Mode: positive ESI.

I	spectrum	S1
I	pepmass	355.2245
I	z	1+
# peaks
#1 [83.0857,18] = C6H11+
#2 [98.9842,27] = H4O4P+
#3 [101.0962,22] = C6H13O+
#4 [124.9999,7] = C2H6O4P+
#5 [143.0105,16] = C2H8O5P+
#6 [199.0731,100] = C6H16O5P+
#7 [255.1358,26] = C10H24O5P+
#8 [299.1620,12] = C12H28O6P+ loss of C4H8
#9 [355.2251,8] = C16H36O6P+ (precursor)
END
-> C16H36O6P+; most likely C16H35O6P as [M+H]+. No structure assigned. Eluted at 10.3 min.
Structure candidates for C16H35O6P [M+H]+, most likely first: CCCCOCCOP(=O)(OCCCC)OCCOCCCC (in silico), p=0.22; not listed, p=0.78

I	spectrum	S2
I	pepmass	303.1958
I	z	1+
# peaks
#1 [81.0701,9] = C6H9+
#2 [95.0857,15] = C7H11+
#3 [107.0856,9] = C8H11+
#4 [109.1014,9] = C8H13+
#5 [119.0857,7] = C9H11+
#6 [123.0805,14] = C8H11O+
#7 [133.1013,8] = C10H13+
#8 [147.0806,6] = C10H11O+
#9 [151.0755,21] = C9H11O2+
#10 [161.0965,8] = C11H13O+
#11 [173.1327,11] = C13H17+
#12 [179.1070,8] = C11H15O2+
#13 [189.1276,10] = C13H17O+
#14 [207.1381,10] = C13H19O2+ loss of C6H8O
#15 [243.1378,6] = C16H19O2+ loss of C3H8O
#16 [285.1847,9] = C19H25O2+ loss of H2O
#17 [285.2439,7]
#18 [303.1954,100] = C19H27O3+ (precursor)
END
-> Composition C19H27O3+; not identified further. Eluted at 9.8 min.

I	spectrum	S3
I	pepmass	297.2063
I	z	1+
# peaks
#1 [93.0700,7] = C7H9+
#2 [95.0856,8] = C7H11+
#3 [101.0598,31] = C5H9O2+
#4 [105.0699,6] = C8H9+
#5 [107.0857,9] = C8H11+
#6 [109.1013,9] = C8H13+
#7 [121.1014,8] = C9H13+
#8 [129.0547,36] = C6H9O3+
#9 [137.0961,9] = C9H13O+
#10 [193.1588,10] = C13H21O+
#11 [205.1224,27]
#12 [219.1746,13] = C15H23O+ loss of C2H6O3
#13 [233.1175,25]
#14 [233.1528,10] = C15H21O2+ loss of C2H8O2
#15 [237.1851,100] = C15H25O2+ loss of C2H4O2
#16 [265.1438,7]
#17 [279.1961,48] = C17H27O3+ loss of H2O
#18 [297.2079,7] = C17H29O4+ (precursor)
END
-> Best ion formula, uncertain: C17H29O4+. Eluted at 9.7 min.

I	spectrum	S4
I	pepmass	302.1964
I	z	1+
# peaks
#1 [97.0648,6] = C6H9O+
#2 [109.0648,7] = C7H9O+
#3 [111.0805,18] = C7H11O+
#4 [139.0753,11] = C8H11O2+
#5 [141.0910,16] = C8H13O2+
#6 [151.0754,17] = C9H11O2+
#7 [163.1481,6] = C12H19+
#8 [165.1275,8] = C11H17O+
#9 [167.1067,66] = C10H15O2+
#10 [169.0859,47] = C9H13O3+
#11 [179.1430,29] = C12H19O+
#12 [197.1536,27] = C12H21O2+
#13 [207.1380,23] = C13H19O2+ loss of C2H9NO3
#14 [211.1329,56] = C12H19O3+ loss of C3H9NO2
#15 [225.1485,67] = C13H21O3+ loss of C2H7NO2
#16 [253.1435,100] = C14H21O4+ loss of CH7NO
#17 [267.1591,59] = C15H23O4+ loss of H2O + NH3
#18 [285.1696,10] = C15H25O5+ loss of NH3
END
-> Composition C15H28NO5+; not identified further. Eluted at 9.9 min.

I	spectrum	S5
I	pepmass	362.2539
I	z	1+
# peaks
#1 [83.0493,15] = C5H7O+
#2 [97.0649,12] = C6H9O+
#3 [101.0598,20] = C5H9O2+
#4 [111.0442,100] = C6H7O2+
#5 [115.0754,39] = C6H11O2+
#6 [129.0547,43] = C6H9O3+
#7 [135.1169,21] = C10H15+
#8 [143.0704,56] = C7H11O3+
#9 [147.0653,12] = C6H11O4+
#10 [153.1275,38] = C10H17O+
#11 [161.0810,47] = C7H13O4+
#12 [185.1537,26] = C11H21O2+
#13 [203.1643,5] = C11H23O3+
#14 [281.1750,16] = C16H25O4+ loss of C2H11NO2
#15 [295.1911,6] = C17H27O4+ loss of CH9NO2
#16 [299.1855,8] = C16H27O5+ loss of C2H9NO
#17 [313.2018,10] = C17H29O5+ loss of CH7NO
#18 [331.2118,18] = C17H31O6+ loss of CH5N
END
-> Composition C18H36NO6+; not identified further. Eluted at 10.3 min.

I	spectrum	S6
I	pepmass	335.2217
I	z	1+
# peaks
#1 [81.0702,5] = C6H9+
#2 [89.0599,8]
#3 [95.0856,6] = C7H11+
#4 [107.0858,8] = C8H11+
#5 [115.0391,8] = C5H7O3+
#6 [119.0853,5] = C9H11+
#7 [133.1012,5] = C10H13+
#8 [135.0443,5] = C8H7O2+
#9 [205.1229,7] = C13H17O2+
#10 [211.0885,7]
#11 [219.1382,100] = C14H19O2+
#12 [247.1695,41] = C16H23O2+ loss of C4H8O2
#13 [257.1900,5] = C18H25O+ loss of C2H6O3
#14 [285.1849,8] = C19H25O2+ loss of CH6O2
#15 [303.1584,5]
#16 [303.1958,15] = C19H27O3+ loss of CH4O
#17 [317.2103,7] = C20H29O3+ loss of H2O
#18 [335.2216,14] = C20H31O4+ (precursor)
END
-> C20H31O4+; most likely C20H30O4 as [M+H]+. No structure assigned. Eluted at 10.1 min.

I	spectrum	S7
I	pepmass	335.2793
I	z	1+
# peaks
#1 [81.0700,3]
#2 [83.0857,4] = C6H11+
#3 [85.1014,24] = C6H13+
#4 [89.0598,100]
#5 [95.0856,4]
#6 [107.0705,5] = C4H11O3+
#7 [107.0854,4]
#8 [109.1014,3]
#9 [119.0858,3]
#10 [133.0860,36]
#11 [151.0967,6] = C6H15O4+
#12 [177.1124,7]
#13 [195.1229,21] = C8H19O5+
#14 [219.1378,3]
#15 [303.1961,4]
#16 [303.2327,9]
#17 [317.2117,3]
#18 [335.2764,5] = C18H39O5+ (precursor)
END
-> C18H39O5+; most likely C18H38O5 as [M+H]+. No structure assigned. Likely class: Organooxygen compounds. Eluted at 10.3 min.
Structure candidates for C18H38O5 [M+H]+, most likely first: 2-[2-[2-(2-decoxyethoxy)ethoxy]ethoxy]ethanol, CCCCCCCCCCOCCOCCOCCOCCO, p=0.30; 2-[2-[2-[2-(3-methylnonoxy)ethoxy]ethoxy]ethoxy]ethanol, CCCCCCC(C)CCOCCOCCOCCOCCO, p=0.07; 2-[2-[2-[2-(8-methylnonoxy)ethoxy]ethoxy]ethoxy]ethanol, CC(C)CCCCCCCOCCOCCOCCOCCO, p=0.06; 2-[2-[2-[2-(7-methylnonoxy)ethoxy]ethoxy]ethoxy]ethanol, CCC(C)CCCCCCOCCOCCOCCOCCO, p=0.03; not listed, p=0.54

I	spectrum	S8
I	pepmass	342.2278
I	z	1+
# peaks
#1 [81.0703,44] = C6H9+
#2 [95.0855,42] = C7H11+
#3 [107.0858,28] = C8H11+
#4 [109.1012,30] = C8H13+
#5 [121.1013,28] = C9H13+
#6 [123.1169,22] = C9H15+
#7 [133.1015,25] = C10H13+
#8 [149.0964,42] = C10H13O+
#9 [187.1482,24] = C14H19+
#10 [191.1068,29]
#11 [229.1587,24] = C16H21O+
#12 [247.1692,32] = C16H23O2+ loss of C2H9NO3
#13 [275.1647,50] = C17H23O3+ loss of CH9NO2
#14 [279.1965,100] = C17H27O3+ loss of CH5NO2
#15 [293.1772,48]
#16 [297.2986,79]
#17 [307.2615,26]
#18 [325.2032,28]
END
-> C18H32NO5+; most likely C18H28O5 as [M+NH4]+. No structure assigned. Eluted at 10.0 min.

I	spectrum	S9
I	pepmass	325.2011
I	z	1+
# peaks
#1 [111.0438,6] = C6H7O2+
#2 [115.0388,3]
#3 [153.0544,9] = C8H9O3+
#4 [181.0493,5] = C9H9O4+
#5 [181.1220,3]
#6 [191.1064,6] = C12H15O2+
#7 [209.1169,100] = C12H17O3+
#8 [219.1012,3]
#9 [237.1118,73] = C13H17O4+ loss of C5H12O
#10 [251.1267,2]
#11 [269.1379,14] = C14H21O5+ loss of C4H8
#12 [293.1743,5] = C17H25O4+ loss of CH4O
#13 [325.2006,3] = C18H29O5+ (precursor)
END
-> Best ion formula, uncertain: C18H29O5+. Eluted at 10.0 min.

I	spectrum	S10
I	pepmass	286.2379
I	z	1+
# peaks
#1 [81.0701,11] = C6H9+
#2 [83.0857,6] = C6H11+
#3 [93.0702,5] = C7H9+
#4 [95.0857,20] = C7H11+
#5 [107.0857,11] = C8H11+
#6 [109.1013,10] = C8H13+
#7 [121.1013,10] = C9H13+
#8 [135.1169,21] = C10H15+
#9 [163.1482,6]
#10 [173.1325,6] = C13H17+
#11 [191.1433,16] = C13H19O+ loss of C3H13NO2
#12 [191.1794,12] = C14H23+ loss of C2H9NO3
#13 [208.2061,16] = C14H26N+ loss of C2H6O3
#14 [209.1538,15] = C13H21O2+ loss of C3H11NO
#15 [209.1898,7] = C14H25O+ loss of C2H7NO2
#16 [236.2010,10] = C15H26NO+ loss of CH6O2
#17 [254.2117,100] = C15H28NO2+ loss of CH4O
#18 [268.3001,13]
END
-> Composition C16H32NO3+; not identified further. Eluted at 9.9 min.

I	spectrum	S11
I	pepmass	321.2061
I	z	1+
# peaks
#1 [97.0285,27] = C5H5O2+
#2 [107.0855,2]
#3 [121.1012,2]
#4 [123.0804,2]
#5 [129.0546,4] = C6H9O3+
#6 [135.0805,4]
#7 [135.1169,3]
#8 [163.1117,4] = C11H15O+
#9 [173.1327,2]
#10 [175.1482,2]
#11 [177.1276,6] = C12H17O+
#12 [191.1431,41] = C13H19O+
#13 [193.1588,4] = C13H21O+
#14 [219.1382,99] = C14H19O2+
#15 [261.1854,3]
#16 [289.1799,14] = C18H25O3+ loss of CH4O
#17 [321.2063,100] = C19H29O4+ (precursor)
END
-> C19H29O4+; most likely C19H28O4 as [M+H]+. No structure assigned. Eluted at 10.1 min.

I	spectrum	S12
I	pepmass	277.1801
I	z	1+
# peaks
#1 [81.0701,13] = C6H9+
#2 [89.0598,20]
#3 [95.0856,8] = C7H11+
#4 [109.0648,7] = C7H9O+
#5 [111.0442,13] = C6H7O2+
#6 [137.0599,100] = C8H9O2+
#7 [147.1169,7] = C11H15+
#8 [149.0964,8] = C10H13O+
#9 [151.0966,8]
#10 [161.0963,9] = C11H13O+
#11 [175.1119,7] = C12H15O+
#12 [199.1483,9] = C15H19+ loss of C2H6O3
#13 [203.1794,7] = C15H23+ loss of C2H2O3
#14 [217.1590,11] = C15H21O+ loss of C2H4O2
#15 [231.1746,11] = C16H23O+ loss of CH2O2
#16 [245.1539,28] = C16H21O2+ loss of CH4O
#17 [249.1851,6] = C16H25O2+ loss of CO
#18 [277.1804,17] = C17H25O3+ (precursor)
END
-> Composition C17H25O3+; not identified further. Eluted at 9.9 min.

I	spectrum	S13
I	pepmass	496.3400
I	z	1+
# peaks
#1 [86.0965,18] = C5H12N+
#2 [104.1070,88] = C5H14NO+
#3 [124.9999,7] = C2H6O4P+
#4 [184.0734,100] = C5H15NO4P+
#5 [313.2738,3]
#6 [478.3295,9] = C24H49NO6P+ loss of H2O
#7 [496.3399,21] = C24H51NO7P+ (precursor)
END
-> LPC 16:0, C24H50NO7P, [M+H]+; lysophosphatidylcholine by its class-specific fragments. Eluted at 10.1 min.

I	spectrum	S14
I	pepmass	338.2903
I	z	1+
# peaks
#1 [85.1013,16] = C6H13+
#2 [89.0598,100]
#3 [109.1014,6] = C8H13+
#4 [111.0441,6] = C6H7O2+
#5 [133.0860,46]
#6 [133.1009,6] = C10H13+
#7 [151.0966,6] = C6H15O4+
#8 [177.1124,11]
#9 [181.1224,9] = C11H17O2+
#10 [195.1229,57] = C8H19O5+
#11 [275.2015,6]
#12 [289.1799,8]
#13 [303.1586,6]
#14 [303.1960,6]
#15 [303.2325,6]
#16 [321.1693,9]
#17 [321.2057,8]
#18 [321.2650,44]
END
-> C17H40NO5+; most likely C17H36O5 as [M+NH4]+. No structure assigned. Eluted at 9.9 min.
Structure candidates for C17H36O5 [M+NH4]+, most likely first: 2-[2-[2-(2-nonoxyethoxy)ethoxy]ethoxy]ethanol, CCCCCCCCCOCCOCCOCCOCCO, p=0.34; 2-[2-[2-[2-(7-methyloctoxy)ethoxy]ethoxy]ethoxy]ethanol, CC(C)CCCCCCOCCOCCOCCOCCO, p=0.06; not listed, p=0.60

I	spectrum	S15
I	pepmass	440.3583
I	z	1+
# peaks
#1 [81.0701,7] = C6H9+
#2 [83.0857,6] = C6H11+
#3 [85.1013,22] = C6H13+
#4 [89.0598,100] = C4H9O2+
#5 [93.0700,6] = C7H9+
#6 [95.0857,9] = C7H11+
#7 [107.0855,5] = C8H11+
#8 [109.1015,8] = C8H13+
#9 [119.0856,7] = C9H11+
#10 [121.1012,5] = C9H13+
#11 [133.0860,57] = C6H13O3+
#12 [135.0804,5] = C9H11O+
#13 [155.0106,7]
#14 [177.1124,15] = C8H17O4+
#15 [229.2161,7] = C14H29O2+
#16 [283.1758,22] = C12H27O7+
#17 [286.2461,18]
#18 [423.3319,24] = C22H47O7+ loss of NH3
END
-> C22H50NO7+; most likely C22H46O7 as [M+NH4]+. No structure assigned. Eluted at 10.2 min.
Structure candidates for C22H46O7 [M+NH4]+, most likely first: CCCCCCCCCCOCCOCCOCCOCCOCCOCCO, p=0.44; CC(C)CCCCCCCOCCOCCOCCOCCOCCOCCO, p=0.05; not listed, p=0.51

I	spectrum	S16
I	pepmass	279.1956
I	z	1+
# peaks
#1 [119.0855,3]
#2 [131.0855,4] = C10H11+
#3 [133.1011,2]
#4 [145.1012,22] = C11H13+
#5 [159.1168,21] = C12H15+
#6 [163.1117,3]
#7 [173.1324,2]
#8 [191.1066,14] = C12H15O2+ loss of C5H12O
#9 [201.1637,25] = C15H21+ loss of C2H6O3
#10 [205.1223,9] = C13H17O2+ loss of C4H10O
#11 [219.1743,6] = C15H23O+ loss of C2H4O2
#12 [247.1692,100] = C16H23O2+ loss of CH4O
#13 [279.1964,4] = C17H27O3+ (precursor)
END
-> Composition C17H27O3+; not identified further. Eluted at 10.3 min.

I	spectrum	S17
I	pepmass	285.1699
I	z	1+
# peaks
#1 [95.0856,24] = C7H11+
#2 [109.0649,14] = C7H9O+
#3 [109.1012,14] = C8H13+
#4 [111.0806,30] = C7H11O+
#5 [139.0755,17] = C8H11O2+
#6 [141.0912,22] = C8H13O2+
#7 [151.0756,29] = C9H11O2+
#8 [165.1277,15] = C11H17O+
#9 [167.1068,100] = C10H15O2+
#10 [169.0861,61] = C9H13O3+
#11 [179.1431,54] = C12H19O+
#12 [183.1170,26] = C14H15+
#13 [197.1534,32] = C12H21O2+ loss of C3H4O3
#14 [207.1379,29] = C13H19O2+ loss of C2H6O3
#15 [211.1326,66] = C12H19O3+ loss of C3H6O2
#16 [225.1486,53] = C13H21O3+ loss of C2H4O2
#17 [253.1435,34] = C14H21O4+ loss of CH4O
#18 [267.1589,55] = C15H23O4+ loss of H2O
END
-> C15H25O5+; most likely C15H24O5 as [M+H]+. No structure assigned. Eluted at 9.9 min.

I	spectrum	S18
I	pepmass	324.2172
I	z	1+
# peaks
#1 [81.0701,4] = C6H9+
#2 [109.1013,6] = C8H13+
#3 [121.1011,5] = C9H13+
#4 [145.1009,6] = C11H13+
#5 [159.1169,8] = C12H15+
#6 [201.1638,14] = C15H21+
#7 [205.1231,6] = C13H17O2+
#8 [219.1387,5] = C14H19O2+
#9 [219.1746,30] = C15H23O+
#10 [229.1605,5]
#11 [247.1331,7] = C15H19O3+ loss of C3H11NO
#12 [247.1694,62] = C16H23O2+ loss of C2H7NO2
#13 [275.1646,5] = C17H23O3+ loss of CH7NO
#14 [279.1624,5]
#15 [279.1957,100] = C17H27O3+ loss of CH3NO
#16 [289.1801,5] = C18H25O3+ loss of H2O + NH3
#17 [289.2165,6]
#18 [307.1900,5] = C18H27O4+ loss of NH3
END
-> Composition C18H30NO4+; not identified further. Eluted at 10.1 min.

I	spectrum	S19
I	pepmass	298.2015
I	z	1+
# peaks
#1 [83.0855,3]
#2 [95.0854,3]
#3 [109.0647,3]
#4 [109.1016,4] = C8H13+
#5 [137.0963,60] = C9H13O+
#6 [141.0545,4]
#7 [149.0965,7] = C10H13O+
#8 [161.0964,6] = C11H13O+
#9 [179.1068,17] = C11H15O2+
#10 [197.1174,5] = C11H17O3+
#11 [221.1535,4]
#12 [223.1331,100] = C13H19O3+ loss of C3H9NO
#13 [239.2369,6]
#14 [249.1493,4]
#15 [253.1806,6] = C15H25O3+ loss of CH3NO
#16 [263.1643,7] = C16H23O3+ loss of H2O + NH3
#17 [263.2000,3]
#18 [281.1752,5] = C16H25O4+ loss of NH3
END
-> Composition C16H28NO4+; not identified further. Eluted at 9.7 min.

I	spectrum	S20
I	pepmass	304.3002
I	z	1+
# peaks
#1 [91.0543,39] = C7H7+
#2 [212.2375,24] = C14H30N+ loss of C7H8
#3 [237.1486,1]
#4 [255.1593,1]
#5 [304.3002,100] = C21H38N+ (precursor)
END
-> [M]+ of C21H38N: Benzododecinium, CCCCCCCCCCCC[N+](C)(C)Cc1ccccc1, or an isomer much like it. Eluted at 9.8 min.
Structure candidates for C21H38N [M]+, most likely first: Benzododecinium, CCCCCCCCCCCC[N+](C)(C)Cc1ccccc1, p=0.97; not listed, p=0.03

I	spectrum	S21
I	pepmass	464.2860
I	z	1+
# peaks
#1 [83.0857,26] = C6H11+
#2 [97.1013,23] = C7H13+
#3 [107.0856,13] = C8H11+
#4 [111.0806,25] = C7H11O+
#5 [125.0962,40] = C8H13O+
#6 [135.0805,11] = C9H11O+
#7 [139.0755,16] = C8H11O2+
#8 [153.0911,9] = C9H13O2+
#9 [157.0863,17] = C8H13O3+
#10 [171.1016,11] = C9H15O3+
#11 [175.0969,11] = C8H15O4+
#12 [189.1122,36] = C9H17O4+
#13 [203.1278,24] = C10H19O4+
#14 [213.1122,22] = C11H17O4+
#15 [227.1278,27] = C12H19O4+
#16 [245.1385,51] = C12H21O5+
#17 [259.1542,55] = C13H23O5+
#18 [429.2490,100] = C22H37O8+ loss of H2O + NH3
END
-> C22H42NO9+; most likely C22H38O9 as [M+NH4]+. No structure assigned. Eluted at 9.7 min.
Structure candidates for C22H38O9 [M+NH4]+, most likely first: COC(=O)CCCCCCCC(=O)OCC(O)COC(=O)CCCCCCCC(=O)O (in silico), p=0.05; COC(=O)CCCCCCCC(=O)OC(CO)COC(=O)CCCCCCCC(=O)O (in silico), p=0.04; COC(=O)CCCCCCCC(=O)OCC(CO)OC(=O)CCCCCCCC(=O)O (in silico), p=0.04; not listed, p=0.87

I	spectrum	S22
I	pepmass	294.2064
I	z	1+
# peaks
#1 [161.0961,32] = C11H13O+
#2 [165.0546,17] = C9H9O3+
#3 [175.1117,9] = C12H15O+
#4 [179.1067,8] = C11H15O2+
#5 [203.1066,41]
#6 [221.1173,100] = C13H17O3+ loss of C4H11N
#7 [277.1797,3]
END
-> Composition C17H28NO3+; not identified further. Eluted at 10.3 min.

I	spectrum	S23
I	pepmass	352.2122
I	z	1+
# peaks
#1 [81.0701,30] = C6H9+
#2 [95.0857,28] = C7H11+
#3 [109.1014,21] = C8H13+
#4 [121.1013,20] = C9H13+
#5 [231.1747,44] = C16H23O+
#6 [243.1745,34] = C17H23O+
#7 [257.1540,79] = C17H21O2+ loss of C2H9NO3
#8 [259.1696,22] = C17H23O2+ loss of C2H7NO3
#9 [271.1696,33] = C18H23O2+ loss of CH7NO3
#10 [275.1647,75] = C17H23O3+ loss of C2H7NO2
#11 [285.1488,100] = C18H21O3+ loss of CH9NO2
#12 [303.1599,87] = C18H23O4+ loss of CH7NO
#13 [317.1748,30] = C19H25O4+ loss of H2O + NH3
#14 [317.2114,27]
#15 [335.1851,30] = C19H27O5+ loss of NH3
#16 [335.2226,27]
#17 [335.2942,28]
#18 [352.2169,20]
END
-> Composition C19H30NO5+; not identified further. Eluted at 9.8 min.

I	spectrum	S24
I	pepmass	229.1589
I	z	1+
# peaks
#1 [95.0856,24] = C7H11+
#2 [97.0649,3]
#3 [105.0699,4] = C8H9+
#4 [107.0856,15] = C8H11+
#5 [119.0856,5] = C9H11+
#6 [123.0805,17] = C8H11O+
#7 [133.0649,100] = C9H9O+ loss of C7H12
#8 [133.1010,3]
#9 [135.0805,24] = C9H11O+ loss of C7H10
#10 [161.0965,2]
#11 [171.1171,3]
#12 [185.1326,2]
#13 [187.1119,2]
#14 [196.1247,4]
#15 [211.1480,16] = C16H19+ loss of H2O
#16 [229.1589,58] = C16H21O+ (precursor)
END
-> Composition C16H21O+; not identified further. Eluted at 10.1 min.

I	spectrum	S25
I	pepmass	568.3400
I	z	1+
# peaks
#1 [81.0700,4]
#2 [86.0966,23] = C5H12N+
#3 [93.0700,3]
#4 [95.0492,4]
#5 [95.0855,6] = C7H11+
#6 [104.1071,83] = C5H14NO+
#7 [105.0700,4] = C8H9+
#8 [107.0857,5] = C8H11+
#9 [109.0286,4] = C6H5O2+
#10 [109.0651,4]
#11 [109.1013,5] = C8H13+
#12 [119.0858,4] = C9H11+
#13 [124.9999,9] = C2H6O4P+
#14 [127.0393,3]
#15 [133.1011,3]
#16 [184.0735,100] = C5H15NO4P+
#17 [550.3318,8]
#18 [568.3417,16] = C30H51NO7P+ (precursor)
END
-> Level 3: LPC 22:6 | C30H50NO7P | [M+H]+. Eluted at 9.9 min.

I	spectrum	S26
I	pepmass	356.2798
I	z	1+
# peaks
#1 [81.0700,8] = C6H9+
#2 [89.0598,23]
#3 [93.0702,11] = C7H9+
#4 [95.0857,9] = C7H11+
#5 [100.0758,9]
#6 [109.1013,12] = C8H13+
#7 [119.0857,7] = C9H11+
#8 [121.0649,57] = C8H9O+
#9 [123.1168,7] = C9H15+
#10 [133.0859,15]
#11 [133.1014,7] = C10H13+
#12 [137.0596,10] = C8H9O2+
#13 [147.0808,7] = C10H11O+
#14 [165.0912,47] = C10H13O2+
#15 [227.1280,100] = C12H19O4+
#16 [275.1633,14]
#17 [293.1746,16]
#18 [338.3414,12]
END
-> C20H38NO4+; most likely C20H34O4 as [M+NH4]+. No structure assigned. Likely class: Benzene and substituted derivatives. Eluted at 10.4 min.
Structure candidates for C20H34O4 [M+NH4]+, most likely first: CC(C)(C)CC(C)(C)c1ccc(OCCOCCOCCO)cc1, p=0.49; not listed, p=0.51

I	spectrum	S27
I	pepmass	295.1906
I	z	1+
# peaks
#1 [81.0702,18] = C6H9+
#2 [95.0857,15] = C7H11+
#3 [107.0857,13] = C8H11+
#4 [109.1014,11] = C8H13+
#5 [119.0857,11] = C9H11+
#6 [121.1013,10] = C9H13+
#7 [133.1014,11] = C10H13+
#8 [137.0599,39] = C8H9O2+
#9 [161.1328,10] = C12H17+
#10 [165.0912,15] = C10H13O2+
#11 [217.1592,16] = C15H21O+ loss of C2H6O3
#12 [221.1532,13] = C14H21O2+ loss of C3H6O2
#13 [235.1696,48] = C15H23O2+ loss of C2H4O2
#14 [245.1540,15] = C16H21O2+ loss of CH6O2
#15 [249.1853,13] = C16H25O2+ loss of CH2O2
#16 [263.1647,100] = C16H23O3+ loss of CH4O
#17 [277.1803,26] = C17H25O3+ loss of H2O
#18 [295.1918,35] = C17H27O4+ (precursor)
END
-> C17H27O4+; most likely C17H26O4 as [M+H]+. No structure assigned. Eluted at 10.0 min.

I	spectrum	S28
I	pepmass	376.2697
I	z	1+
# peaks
#1 [81.0701,6] = C6H9+
#2 [83.0494,17] = C5H7O+
#3 [95.0857,9] = C7H11+
#4 [97.0650,10] = C6H9O+
#5 [101.0598,20] = C5H9O2+
#6 [111.0442,100] = C6H7O2+
#7 [115.0755,38] = C6H11O2+
#8 [129.0547,46] = C6H9O3+
#9 [143.0704,67] = C7H11O3+
#10 [147.0654,12] = C6H11O4+
#11 [161.0810,58] = C7H13O4+
#12 [163.1483,17] = C12H19+
#13 [181.1588,18] = C12H21O+
#14 [199.1689,8] = C12H23O2+
#15 [213.1849,12] = C13H25O2+
#16 [309.2070,9] = C18H29O4+ loss of CH9NO2
#17 [327.2237,5]
#18 [359.2416,7]
END
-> Composition C19H38NO6+; not identified further. Eluted at 10.1 min.

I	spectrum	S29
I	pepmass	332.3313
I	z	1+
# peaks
#1 [91.0543,39] = C7H7+
#2 [105.0700,2] = C8H9+
#3 [117.0548,1]
#4 [119.0856,1]
#5 [240.2688,24] = C16H34N+ loss of C7H8
#6 [258.1574,1]
#7 [332.3315,100] = C23H42N+ (precursor)
END
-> Composition C23H42N+; not identified further. Eluted at 10.2 min.

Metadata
Source given for the study: Ocean Environmental Samples
MS platform: Q Exactive
Method: Q Exactive LC-MS
Title: 220420 PlumesBlooms EnvMetabOrbi
